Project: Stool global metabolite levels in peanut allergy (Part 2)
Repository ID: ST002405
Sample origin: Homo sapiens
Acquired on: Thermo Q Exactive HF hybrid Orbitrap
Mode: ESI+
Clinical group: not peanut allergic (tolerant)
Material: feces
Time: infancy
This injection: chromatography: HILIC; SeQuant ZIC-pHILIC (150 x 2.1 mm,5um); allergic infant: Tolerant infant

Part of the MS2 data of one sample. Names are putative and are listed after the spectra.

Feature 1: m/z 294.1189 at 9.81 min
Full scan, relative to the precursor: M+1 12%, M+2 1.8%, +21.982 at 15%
{294.118, 100.00} = C11H20NO8+ (precursor)
{276.108, 42.48} = C11H18NO7+ loss of H2O
{252.108, 15.92} = C9H18NO7+ loss of C2H2O
{60.045, 10.60} = C2H6NO+
{81.034, 9.47} = C5H5O+
{84.082, 9.41} = C5H10N+
{234.098, 9.17} = C9H16NO6+ loss of C2H4O2
{153.055, 8.33} = C8H9O3+ loss of C3H11NO5
{69.034, 8.30} = C4H5O+
{188.092, 7.40} = C8H14NO4+ loss of C3H6O4
{230.103, 7.06} = C10H16NO5+ loss of CH2O2 + H2O
{68.050, 5.47} = C4H6N+
{80.050, 4.75} = C5H6N+
{181.050, 4.26} = C9H9O4+ loss of C2H11NO4
{109.029, 3.83} = C6H5O2+ loss of C5H15NO6
{248.112, 3.80}
{85.029, 3.67} = C4H5O2+
{83.050, 3.15} = C5H7O+
{148.060, 3.01} = C5H10NO4+ loss of C6H10O4
{99.045, 3.00} = C5H7O2+ loss of C6H13NO6
{129.103, 2.96}
{152.071, 2.92} = C8H10NO2+ loss of C3H10O6
Feature 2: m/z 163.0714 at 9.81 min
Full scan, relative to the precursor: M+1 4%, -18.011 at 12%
{74.061, 100.00} = C3H8NO+ loss of C2H3NO3
{120.066, 88.85} = C4H10NO3+ loss of HNCO
{102.055, 62.65} = C4H8NO2+ loss of CH3NO2
{56.050, 30.54} = C3H6N+ loss of C2H5NO4
{104.043, 8.91}
{60.082, 7.42}
{103.040, 6.12}
{145.061, 5.89} = C5H9N2O3+ loss of H2O
{74.024, 5.87}
{61.085, 5.37}
{100.022, 4.82}
{85.029, 4.67}
{146.027, 4.54}
{86.032, 4.31}
Feature 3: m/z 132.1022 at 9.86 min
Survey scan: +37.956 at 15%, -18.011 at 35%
{86.097, 100.00} = C5H12N+ loss of CH2O2
{132.103, 8.31} = C6H14NO2+ (precursor)

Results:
1 (294.1189): C11H20NO8+; most likely C11H19NO8 as [M+H]+. No structure assigned. Estimated probability 0.98.
2 (163.0714): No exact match. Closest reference: a known compound, CC(O)=NC(C(=O)O)C(C)O ([M+H]+ 162.0761), shifted by +0.9952 (+N -CH). That gives C5H10N2O4 ([M+H]+). The scaffold is a hypothesis.
3 (132.1022): Composition C6H14NO2+; not identified further. Possibly formed in the source. Estimated probability 0.99.
